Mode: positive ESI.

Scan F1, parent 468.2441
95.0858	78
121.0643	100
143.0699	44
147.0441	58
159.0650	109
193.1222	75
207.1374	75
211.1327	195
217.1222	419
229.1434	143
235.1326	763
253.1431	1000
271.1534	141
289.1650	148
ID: C20H38NO11+; most likely C20H34O11 as [M+NH4]+. No structure assigned. Confidence 0.96. Retention 4.5 min.
Peak assignments: 95.0858: C7H11+; 121.0643: C8H9O+; 143.0699: C7H11O3+; 147.0441: C9H7O2+; 159.0650: C7H11O4+; 193.1222: C12H17O2+; 207.1374: C13H19O2+; 211.1327: C12H19O3+; 217.1222: C14H17O2+; 229.1434: C12H21O4+; 235.1326: C14H19O3+; 253.1431: C14H21O4+; 271.1534: C14H23O5+; 289.1650: C14H25O6+

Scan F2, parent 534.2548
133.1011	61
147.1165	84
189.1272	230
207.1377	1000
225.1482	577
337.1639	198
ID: C24H40NO12+; most likely C24H36O12 as [M+NH4]+. No structure assigned. Confidence 0.99. Retention 4.4 min.
Peak assignments: 133.1011: C10H13+; 147.1165: C11H15+; 189.1272: C13H17O+; 207.1377: C13H19O2+; 225.1482: C13H21O3+; 337.1639: C18H25O6+

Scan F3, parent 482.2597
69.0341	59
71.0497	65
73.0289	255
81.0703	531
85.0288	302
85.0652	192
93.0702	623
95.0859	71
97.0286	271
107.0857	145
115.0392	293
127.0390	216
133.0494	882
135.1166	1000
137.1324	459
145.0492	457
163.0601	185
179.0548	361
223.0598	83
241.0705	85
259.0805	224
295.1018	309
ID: C21H40NO11+; most likely C21H36O11 as [M+NH4]+. No structure assigned. Confidence 1.00. Retention 4.2 min.
Peak assignments: 69.0341: C4H5O+; 71.0497: C4H7O+; 73.0289: C3H5O2+; 81.0703: C6H9+; 85.0288: C4H5O2+; 85.0652: C5H9O+; 93.0702: C7H9+; 95.0859: C7H11+; 97.0286: C5H5O2+; 107.0857: C8H11+; 115.0392: C5H7O3+; 127.0390: C6H7O3+; 133.0494: C5H9O4+; 135.1166: C10H15+; 137.1324: C10H17+; 145.0492: C6H9O4+; 163.0601: C6H11O5+; 179.0548: C6H11O6+; 223.0598: C11H11O5+; 241.0705: C11H13O6+; 259.0805: C11H15O7+; 295.1018: C11H19O9+

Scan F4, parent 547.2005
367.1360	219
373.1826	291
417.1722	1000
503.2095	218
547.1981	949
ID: C22H36NaO14+; most likely C22H36O14 as [M+Na]+. No structure assigned. Another ion of the same compound would help confirm this. Confidence 0.90. Retention 4.6 min.
Peak assignments: 367.1360: C16H24NaO8+; 373.1826: C16H30NaO8+; 417.1722: C17H30NaO10+; 503.2095: C21H36NaO12+ (CO2 lost); 547.1981: C22H36NaO14+ (precursor)

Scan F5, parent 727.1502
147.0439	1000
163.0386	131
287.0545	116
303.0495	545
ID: Composition C34H31O18+; not identified further. Confidence 0.99. Retention 4.2 min.
Peak assignments: 147.0439: C9H7O2+; 163.0386: C9H7O3+; 287.0545: C15H11O6+; 303.0495: C15H11O7+

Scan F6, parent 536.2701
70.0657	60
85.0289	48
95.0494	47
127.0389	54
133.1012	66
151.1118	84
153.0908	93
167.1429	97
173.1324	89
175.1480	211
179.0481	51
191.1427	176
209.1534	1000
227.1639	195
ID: C24H42NO12+; most likely C24H38O12 as [M+NH4]+. No structure assigned. Confidence 0.99. Retention 4.2 min.
Peak assignments: 85.0289: C4H5O2+; 95.0494: C6H7O+; 127.0389: C6H7O3+; 133.1012: C10H13+; 151.1118: C10H15O+; 153.0908: C9H13O2+; 167.1429: C11H19O+; 173.1324: C13H17+; 175.1480: C13H19+; 191.1427: C13H19O+; 209.1534: C13H21O2+; 227.1639: C13H23O3+

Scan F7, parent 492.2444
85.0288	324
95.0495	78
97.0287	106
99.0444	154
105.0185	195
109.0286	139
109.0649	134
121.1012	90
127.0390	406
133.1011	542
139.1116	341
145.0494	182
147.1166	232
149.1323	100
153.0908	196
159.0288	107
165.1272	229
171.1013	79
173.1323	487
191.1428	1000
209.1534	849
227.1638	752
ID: C22H38NO11+; most likely C22H34O11 as [M+NH4]+. No structure assigned. Confidence 0.98. Retention 4.4 min.
Peak assignments: 85.0288: C4H5O2+; 95.0495: C6H7O+; 97.0287: C5H5O2+; 99.0444: C5H7O2+; 105.0185: C3H5O4+; 109.0286: C6H5O2+; 109.0649: C7H9O+; 121.1012: C9H13+; 127.0390: C6H7O3+; 133.1011: C10H13+; 139.1116: C9H15O+; 145.0494: C6H9O4+; 147.1166: C11H15+; 149.1323: C11H17+; 153.0908: C9H13O2+; 159.0288: C6H7O5+; 165.1272: C11H17O+; 171.1013: C9H15O3+; 173.1323: C13H17+; 191.1428: C13H19O+; 209.1534: C13H21O2+; 227.1638: C13H23O3+

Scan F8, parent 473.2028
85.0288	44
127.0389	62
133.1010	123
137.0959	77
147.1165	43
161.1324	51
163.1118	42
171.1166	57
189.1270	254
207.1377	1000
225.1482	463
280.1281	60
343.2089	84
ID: C22H33O11+; most likely C22H32O11 as [M+H]+. No structure assigned. Confidence 0.92. Retention 4.6 min.
Peak assignments: 85.0288: C4H5O2+; 127.0389: C6H7O3+; 133.1010: C10H13+; 137.0959: C9H13O+; 147.1165: C11H15+; 161.1324: C12H17+; 163.1118: C11H15O+; 171.1166: C13H15+; 189.1270: C13H17O+; 207.1377: C13H19O2+; 225.1482: C13H21O3+

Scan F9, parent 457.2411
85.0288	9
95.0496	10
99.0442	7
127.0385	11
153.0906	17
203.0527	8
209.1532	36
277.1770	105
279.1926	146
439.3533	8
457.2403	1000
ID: C21H38NaO9+; most likely C21H38O9 as [M+Na]+. No structure assigned. Confidence 0.94. Retention 4.5 min.
Peak assignments: 85.0288: C4H5O2+; 95.0496: C6H7O+; 99.0442: C5H7O2+; 127.0385: C6H7O3+; 153.0906: C9H13O2+; 203.0527: C6H12NaO6+; 209.1532: C13H21O2+; 277.1770: C15H26NaO3+; 279.1926: C15H28NaO3+; 457.2403: C21H38NaO9+ (precursor)

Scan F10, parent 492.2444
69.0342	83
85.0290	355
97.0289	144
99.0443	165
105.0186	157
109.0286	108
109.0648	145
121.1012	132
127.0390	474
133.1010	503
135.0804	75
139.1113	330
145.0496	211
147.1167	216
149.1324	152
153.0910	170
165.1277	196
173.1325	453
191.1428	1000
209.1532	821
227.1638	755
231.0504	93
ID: C22H38NO11+; most likely C22H34O11 as [M+NH4]+. No structure assigned. Confidence 0.97. Retention 4.4 min.
Peak assignments: 69.0342: C4H5O+; 85.0290: C4H5O2+; 97.0289: C5H5O2+; 99.0443: C5H7O2+; 105.0186: C3H5O4+; 109.0286: C6H5O2+; 109.0648: C7H9O+; 121.1012: C9H13+; 127.0390: C6H7O3+; 133.1010: C10H13+; 135.0804: C9H11O+; 139.1113: C9H15O+; 145.0496: C6H9O4+; 147.1167: C11H15+; 149.1324: C11H17+; 153.0910: C9H13O2+; 165.1277: C11H17O+; 173.1325: C13H17+; 191.1428: C13H19O+; 209.1532: C13H21O2+; 227.1638: C13H23O3+; 231.0504: C9H11O7+

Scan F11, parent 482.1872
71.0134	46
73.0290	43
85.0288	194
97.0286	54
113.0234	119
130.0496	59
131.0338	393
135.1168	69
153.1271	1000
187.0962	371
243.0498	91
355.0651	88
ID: Best formula C19H28O13 as [M+NH4]+; not identified further. Retention 4.5 min.
Peak assignments: 71.0134: C3H3O2+; 73.0290: C3H5O2+; 85.0288: C4H5O2+; 97.0286: C5H5O2+; 113.0234: C5H5O3+; 131.0338: C5H7O4+; 135.1168: C10H15+; 153.1271: C10H17O+; 187.0962: C9H15O4+; 243.0498: C10H11O7+

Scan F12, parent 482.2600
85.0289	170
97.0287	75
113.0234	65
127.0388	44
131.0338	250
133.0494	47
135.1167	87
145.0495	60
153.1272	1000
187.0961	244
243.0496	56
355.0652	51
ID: C21H40NO11+; most likely C21H36O11 as [M+NH4]+. No structure assigned. Confidence 0.93. Retention 4.6 min.
Peak assignments: 85.0289: C4H5O2+; 97.0287: C5H5O2+; 113.0234: C5H5O3+; 127.0388: C6H7O3+; 131.0338: C5H7O4+; 133.0494: C5H9O4+; 135.1167: C10H15+; 145.0495: C6H9O4+; 153.1272: C10H17O+; 187.0961: C9H15O4+; 243.0496: C10H11O7+

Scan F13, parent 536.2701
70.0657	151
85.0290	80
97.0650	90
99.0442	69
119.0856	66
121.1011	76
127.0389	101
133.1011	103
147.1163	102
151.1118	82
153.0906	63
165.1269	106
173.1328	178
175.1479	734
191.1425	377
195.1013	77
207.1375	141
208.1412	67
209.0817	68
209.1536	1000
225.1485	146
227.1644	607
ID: C24H42NO12+; most likely C24H38O12 as [M+NH4]+. No structure assigned. Confidence 0.97. Retention 4.3 min.
Peak assignments: 85.0290: C4H5O2+; 97.0650: C6H9O+; 99.0442: C5H7O2+; 119.0856: C9H11+; 121.1011: C9H13+; 127.0389: C6H7O3+; 133.1011: C10H13+; 147.1163: C11H15+; 151.1118: C10H15O+; 153.0906: C9H13O2+; 165.1269: C11H17O+; 173.1328: C13H17+; 175.1479: C13H19+; 191.1425: C13H19O+; 195.1013: C11H15O3+; 207.1375: C13H19O2+; 209.0817: C11H13O4+; 209.1536: C13H21O2+; 225.1485: C13H21O3+; 227.1644: C13H23O3+

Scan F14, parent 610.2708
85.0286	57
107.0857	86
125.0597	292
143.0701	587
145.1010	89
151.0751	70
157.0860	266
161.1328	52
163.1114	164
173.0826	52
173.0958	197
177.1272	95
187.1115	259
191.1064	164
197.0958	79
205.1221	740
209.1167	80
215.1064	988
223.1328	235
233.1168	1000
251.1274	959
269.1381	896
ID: C26H44NO15+; most likely C26H40O15 as [M+NH4]+. No structure assigned. Confidence 0.97. Retention 4.5 min.
Peak assignments: 85.0286: C4H5O2+; 107.0857: C8H11+; 125.0597: C7H9O2+; 143.0701: C7H11O3+; 145.1010: C11H13+; 151.0751: C9H11O2+; 157.0860: C8H13O3+; 161.1328: C12H17+; 163.1114: C11H15O+; 173.0958: C12H13O+; 177.1272: C12H17O+; 187.1115: C13H15O+; 191.1064: C12H15O2+; 197.0958: C14H13O+; 205.1221: C13H17O2+; 209.1167: C12H17O3+; 215.1064: C14H15O2+; 223.1328: C13H19O3+; 233.1168: C14H17O3+; 251.1274: C14H19O4+; 269.1381: C14H21O5+

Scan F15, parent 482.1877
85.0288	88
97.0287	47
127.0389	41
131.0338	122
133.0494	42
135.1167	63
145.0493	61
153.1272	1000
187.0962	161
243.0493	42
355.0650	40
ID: Ion C19H32NO13+; neutral C19H28O13, RDBE 6; structure open. Retention 4.5 min.
Peak assignments: 85.0288: C4H5O2+; 97.0287: C5H5O2+; 127.0389: C6H7O3+; 131.0338: C5H7O4+; 133.0494: C5H9O4+; 135.1167: C10H15+; 145.0493: C6H9O4+; 153.1272: C10H17O+; 187.0962: C9H15O4+; 243.0493: C10H11O7+

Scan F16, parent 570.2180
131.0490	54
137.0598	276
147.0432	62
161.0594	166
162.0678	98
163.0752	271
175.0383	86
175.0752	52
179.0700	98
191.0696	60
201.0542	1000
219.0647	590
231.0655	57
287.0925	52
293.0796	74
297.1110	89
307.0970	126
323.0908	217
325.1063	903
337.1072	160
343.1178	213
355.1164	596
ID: C26H36NO13+; most likely C26H32O13 as [M+NH4]+. No structure assigned. Confidence 0.98. Retention 4.2 min.
Chance of each structure for C26H32O13 [M+NH4]+: 0.08 COc1cc(C=CC(=O)O)ccc1OC(CO)C(O)c1ccc(OC2OC(CO)C(O)C(O)C2O)c(OC)c1; 0.05 COc1cc(C(OC2OC(CO)C(O)C(O)C2O)C(CO)Oc2ccc(C=CC(=O)O)cc2OC)ccc1O (in silico); 0.87 other
Peak assignments: 131.0490: C9H7O+; 137.0598: C8H9O2+; 161.0594: C10H9O2+; 163.0752: C10H11O2+; 175.0383: C10H7O3+; 175.0752: C11H11O2+; 179.0700: C10H11O3+; 191.0696: C11H11O3+; 201.0542: C12H9O3+; 219.0647: C12H11O4+; 231.0655: C13H11O4+; 287.0925: C16H15O5+; 297.1110: C18H17O4+; 307.0970: C19H15O4+; 343.1178: C19H19O6+

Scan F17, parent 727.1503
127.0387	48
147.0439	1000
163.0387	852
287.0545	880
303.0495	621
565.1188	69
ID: C34H31O18+; most likely C34H30O18 as [M+H]+. No structure assigned. Confidence 0.87. Retention 4.4 min.
Peak assignments: 127.0387: C6H7O3+; 147.0439: C9H7O2+; 163.0387: C9H7O3+; 287.0545: C15H11O6+; 303.0495: C15H11O7+; 565.1188: C25H25O15+

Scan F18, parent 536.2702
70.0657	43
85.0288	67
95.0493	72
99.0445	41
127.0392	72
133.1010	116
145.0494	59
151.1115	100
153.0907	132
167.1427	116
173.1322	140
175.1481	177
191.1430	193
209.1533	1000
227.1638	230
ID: C24H42NO12+; most likely C24H38O12 as [M+NH4]+. No structure assigned. Confidence 0.99. Retention 4.1 min.
Peak assignments: 85.0288: C4H5O2+; 95.0493: C6H7O+; 99.0445: C5H7O2+; 127.0392: C6H7O3+; 133.1010: C10H13+; 145.0494: C6H9O4+; 151.1115: C10H15O+; 153.0907: C9H13O2+; 167.1427: C11H19O+; 173.1322: C13H17+; 175.1481: C13H19+; 191.1430: C13H19O+; 209.1533: C13H21O2+; 227.1638: C13H23O3+

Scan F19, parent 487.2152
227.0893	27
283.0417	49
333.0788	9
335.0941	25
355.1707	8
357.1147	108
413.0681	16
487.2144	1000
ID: C21H36NaO11+; most likely C21H36O11 as [M+Na]+. No structure assigned. Confidence 0.98. Retention 4.6 min.
Peak assignments: 227.0893: C9H16NaO5+; 283.0417: C10H12NaO8+; 333.0788: C11H18NaO10+; 335.0941: C11H20NaO10+; 357.1147: C14H22NaO9+; 487.2144: C21H36NaO11+ (precursor)

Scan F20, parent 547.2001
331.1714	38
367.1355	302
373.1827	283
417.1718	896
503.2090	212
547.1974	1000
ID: C22H36NaO14+; most likely C22H36O14 as [M+Na]+. No structure assigned. Another ion of the same compound would help confirm this. Confidence 0.90. Retention 4.6 min.
Peak assignments: 331.1714: C14H28NaO7+; 367.1355: C16H24NaO8+; 373.1827: C16H30NaO8+; 417.1718: C17H30NaO10+; 503.2090: C21H36NaO12+ (CO2 lost); 547.1974: C22H36NaO14+ (precursor)

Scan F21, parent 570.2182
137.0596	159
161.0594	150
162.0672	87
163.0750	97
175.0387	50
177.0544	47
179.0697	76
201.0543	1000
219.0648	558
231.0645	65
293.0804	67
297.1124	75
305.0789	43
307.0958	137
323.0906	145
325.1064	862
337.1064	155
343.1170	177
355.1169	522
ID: C26H36NO13+; most likely C26H32O13 as [M+NH4]+. No structure assigned. Confidence 0.99. Retention 4.2 min.
Chance of each structure for C26H32O13 [M+NH4]+: 0.08 COc1cc(C=CC(=O)O)ccc1OC(CO)C(O)c1ccc(OC2OC(CO)C(O)C(O)C2O)c(OC)c1; 0.05 COc1cc(C(OC2OC(CO)C(O)C(O)C2O)C(CO)Oc2ccc(C=CC(=O)O)cc2OC)ccc1O (in silico); 0.87 other
Peak assignments: 137.0596: C8H9O2+; 161.0594: C10H9O2+; 163.0750: C10H11O2+; 175.0387: C10H7O3+; 177.0544: C10H9O3+; 179.0697: C10H11O3+; 201.0543: C12H9O3+; 219.0648: C12H11O4+; 231.0645: C13H11O4+; 293.0804: C18H13O4+; 297.1124: C18H17O4+; 307.0958: C19H15O4+; 343.1170: C19H19O6+

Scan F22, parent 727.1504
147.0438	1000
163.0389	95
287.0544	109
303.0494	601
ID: Composition C34H31O18+; not identified further. Confidence 0.99. Retention 4.2 min.
Peak assignments: 147.0438: C9H7O2+; 163.0389: C9H7O3+; 287.0544: C15H11O6+; 303.0494: C15H11O7+

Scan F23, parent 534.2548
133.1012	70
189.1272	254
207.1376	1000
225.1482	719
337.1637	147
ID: C24H40NO12+; most likely C24H36O12 as [M+NH4]+. No structure assigned. Confidence 0.99. Retention 4.3 min.
Peak assignments: 133.1012: C10H13+; 189.1272: C13H17O+; 207.1376: C13H19O2+; 225.1482: C13H21O3+; 337.1637: C18H25O6+

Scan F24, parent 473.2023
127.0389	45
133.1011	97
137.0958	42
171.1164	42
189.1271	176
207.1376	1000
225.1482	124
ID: Composition C22H33O11+; not identified further. Confidence 0.99. Retention 4.6 min.
Peak assignments: 127.0389: C6H7O3+; 133.1011: C10H13+; 137.0958: C9H13O+; 171.1164: C13H15+; 189.1271: C13H17O+; 207.1376: C13H19O2+; 225.1482: C13H21O3+

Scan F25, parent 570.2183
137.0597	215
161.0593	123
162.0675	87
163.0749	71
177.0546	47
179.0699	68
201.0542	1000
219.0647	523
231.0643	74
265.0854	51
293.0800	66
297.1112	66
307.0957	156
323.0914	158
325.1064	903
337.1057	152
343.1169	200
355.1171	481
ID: C26H36NO13+; most likely C26H32O13 as [M+NH4]+. No structure assigned. Confidence 0.99. Retention 4.2 min.
Chance of each structure for C26H32O13 [M+NH4]+: 0.08 COc1cc(C=CC(=O)O)ccc1OC(CO)C(O)c1ccc(OC2OC(CO)C(O)C(O)C2O)c(OC)c1; 0.05 COc1cc(C(OC2OC(CO)C(O)C(O)C2O)C(CO)Oc2ccc(C=CC(=O)O)cc2OC)ccc1O (in silico); 0.87 other
Peak assignments: 137.0597: C8H9O2+; 161.0593: C10H9O2+; 163.0749: C10H11O2+; 177.0546: C10H9O3+; 179.0699: C10H11O3+; 201.0542: C12H9O3+; 219.0647: C12H11O4+; 231.0643: C13H11O4+; 265.0854: C17H13O3+; 293.0800: C18H13O4+; 297.1112: C18H17O4+; 307.0957: C19H15O4+; 343.1169: C19H19O6+

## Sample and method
Organism or sample type: Euonymus atropurpureus
Instrument: Orbitrap Fusion
Setting: botanical garden, adult live plants
Material: leaf
Study: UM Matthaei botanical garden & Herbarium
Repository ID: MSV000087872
